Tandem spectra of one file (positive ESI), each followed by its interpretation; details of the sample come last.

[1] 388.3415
- over 20%: 129.055 [C6H9O3+] 147.066 [C6H11O4+] 241.180 259.190 [C14H27O4+] 371.316 [C22H43O4+ loss of NH3]
- 5 to 20%: 101.060 [C5H9O2+] 111.044 [C6H7O2+] 388.345 [precursor]
- up to 5%: 57.073 71.089
-> Ion formula C22H46NO4+; adduct and structure open. Estimated probability 1.00. It comes off at 213 s.

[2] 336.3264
- over 20%: 319.301 [C22H39O+ loss of NH3] 336.327 [precursor]
- 5 to 20%: 55.057 69.071 81.071 [C6H9+] 83.087 [C6H11+] 95.086 [C7H11+] 109.102 [C8H13+] 301.290 [C22H37+ loss of H2O + NH3]
- up to 5%: 67.056 97.102 [C7H13+] 107.086 [C8H11+] 121.101 [C9H13+] 123.117 [C9H15+] 133.101 [C10H13+] 135.117 [C10H15+] 137.132 [C10H17+] 147.116 149.133 [C11H17+] 161.133 [C12H17+] 226.217 [C14H28NO+] 240.232 [C15H30NO+ loss of C7H12] 254.251
-> Ion formula C22H42NO+; adduct and structure open. Estimated probability 0.99. It comes off at 234 s.

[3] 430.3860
- over 20%: 430.387 [precursor]
- 5 to 20%: 174.148 [C9H20NO2+] 297.281 [C19H37O2+] 395.350 [C25H47O3+ loss of H2O + NH3]
- up to 5%: 57.075 71.088 98.097 [C6H12N+] 111.047 121.099 125.060 [C7H9O2+] 156.138 [C9H18NO+] 311.294 [C20H39O2+] 326.008 358.316 372.060 412.382 413.298 413.361 [C25H49O4+ loss of NH3]
-> C25H52NO4+; most likely C25H51NO4 as [M+H]+. No structure assigned. Estimated probability 0.93. It comes off at 262 s.
Ranked candidates for C25H51NO4 [M+H]+: CCCCCCCCCCCCCCCC(=O)OC(C)CN(CC(C)O)CC(C)O (in silico) (17%) | none of these (83%)

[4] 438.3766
- over 20%: 133.088 239.148 [C10H23O6+] 438.379 [precursor]
- 5 to 20%: 149.020 239.170 256.969 378.283 396.289 421.358 422.228
- up to 5%: 143.111 151.091 195.033 206.990
-> Ion formula C23H52NO6+; adduct and structure open. Class: Organooxygen compounds. Estimated probability 0.98. It comes off at 264 s.

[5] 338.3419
- over 20%: 321.315 [C22H41O+ loss of NH3] 338.342 [precursor]
- 5 to 20%: 69.072 83.087 135.117 [C10H15+] 149.132 [C11H17+] 303.305 [C22H39+ loss of H2O + NH3]
- up to 5%: 55.057 57.073 71.087 81.071 95.087 97.066 [C6H9O+] 97.103 107.086 [C8H11+] 109.102 [C8H13+] 111.081 [C7H11O+] 111.117 [C8H15+] 114.092 [C6H12NO+] 121.101 [C9H13+] 123.117 [C9H15+] 125.096 [C8H13O+] 128.108 [C7H14NO+] 139.112 [C9H15O+] 153.126 156.138 [C9H18NO+] 163.148 [C12H19+] 177.163 [C13H21+] 198.185 [C12H24NO+] 212.201 [C13H26NO+] 226.216 [C14H28NO+] 240.232 [C15H30NO+ loss of C7H14] 247.240 254.249 [C16H32NO+ loss of C6H12] 268.264 [C17H34NO+ loss of C5H10] 282.279 [C18H36NO+ loss of C4H8]
-> Ion formula C22H44NO+; adduct and structure open. Class: Fatty Acyls. Estimated probability 1.00. It comes off at 270 s.

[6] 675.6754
- over 20%: 338.341 [C22H44NO+] 675.674 [precursor]
- 5 to 20%: 303.304 [C22H39+] 321.315 [C22H41O+]
-> Ion formula C44H87N2O2+; adduct and structure open. Estimated probability 0.98. It comes off at 272 s.

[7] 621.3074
- over 20%: 509.186 [C25H35O7P2+] 621.308 [precursor]
- 5 to 20%: 223.051 [C11H12O3P+] 271.202 335.175 [C12H33O6P2+] 453.121 [C21H27O7P2+] 565.245 [C29H43O7P2+ loss of C4H8]
- up to 5%: 279.114 [C15H20O3P+] 397.061 [C17H19O7P2+] 433.152 [C19H31O7P2+] 603.018
-> C33H51O7P2+; most likely C33H50O7P2 as [M+H]+. No structure assigned. Class: Benzene and substituted derivatives. Estimated probability 0.92. It comes off at 292 s.
Ranked candidates for C33H50O7P2 [M+H]+: CC(C)(C)c1ccc(OP2OCC3(CO2)COP(=O)(Oc2ccc(C(C)(C)C)cc2C(C)(C)C)OC3)c(C(C)(C)C)c1 (30%) | CC(C)(C)c1ccc(OP2(=O)OCC3(CO2)COP(=O)(c2ccc(C(C)(C)C)cc2C(C)(C)C)OC3)c(C(C)(C)C)c1 (in silico) (4%) | none of these (66%)

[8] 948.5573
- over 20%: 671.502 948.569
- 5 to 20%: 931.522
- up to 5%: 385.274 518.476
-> Level 3: PI 42:10 | C51H79O13P | [M+NH4]+. It comes off at 295 s.

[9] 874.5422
- over 20%: 597.486 857.520 [C45H78O13P+ loss of NH3]
- 5 to 20%: 313.271 874.538 [precursor]
-> phosphatidylinositol; PI 36:5; C45H77O13P; [M+NH4]+. It comes off at 303 s.

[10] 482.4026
- over 20%: 283.174 [C12H27O7+] 465.379 [C25H53O7+ loss of NH3] 482.404 [precursor]
- 5 to 20%: 89.059 133.090 177.111 441.292 441.312
- up to 5%: 465.416
-> Ion formula C25H56NO7+; adduct and structure open. Estimated probability 0.98. It comes off at 307 s.

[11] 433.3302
- over 20%: 71.087 149.023 [C8H5O3+] 433.333 [precursor]
- 5 to 20%: 57.075 85.103 127.148 [C9H19+] 141.164 [C10H21+] 195.035 238.999 239.094 275.165 [C17H23O3+] 289.177 293.172 303.013
- up to 5%: 263.052 307.177 398.299
-> C27H45O4+; most likely C27H44O4 as [M+H]+. No structure assigned. Estimated probability 0.96. It comes off at 311 s.
Ranked candidates for C27H44O4 [M+H]+: 2-O-decyl 1-O-nonyl benzene-1,2-dicarboxylate, CCCCCCCCCCOC(=O)c1ccccc1C(=O)OCCCCCCCCC (11%) | none of these (89%)

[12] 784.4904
- over 20%: 643.471 784.491 [precursor]
- 5 to 20%: 590.532 [C41H68NO+] 599.489 740.485
- up to 5%: 385.277 490.288 589.535 [C42H69O+] 599.513
-> PE 40:10, C45H70NO8P, [M+H]+; phosphatidylethanolamine by its class-specific fragments. It comes off at 312 s.

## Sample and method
Species: Mus musculus
Method: positive ion mode
Genotype: db/db diabetic
Material: Retina
Health: diabetic
Data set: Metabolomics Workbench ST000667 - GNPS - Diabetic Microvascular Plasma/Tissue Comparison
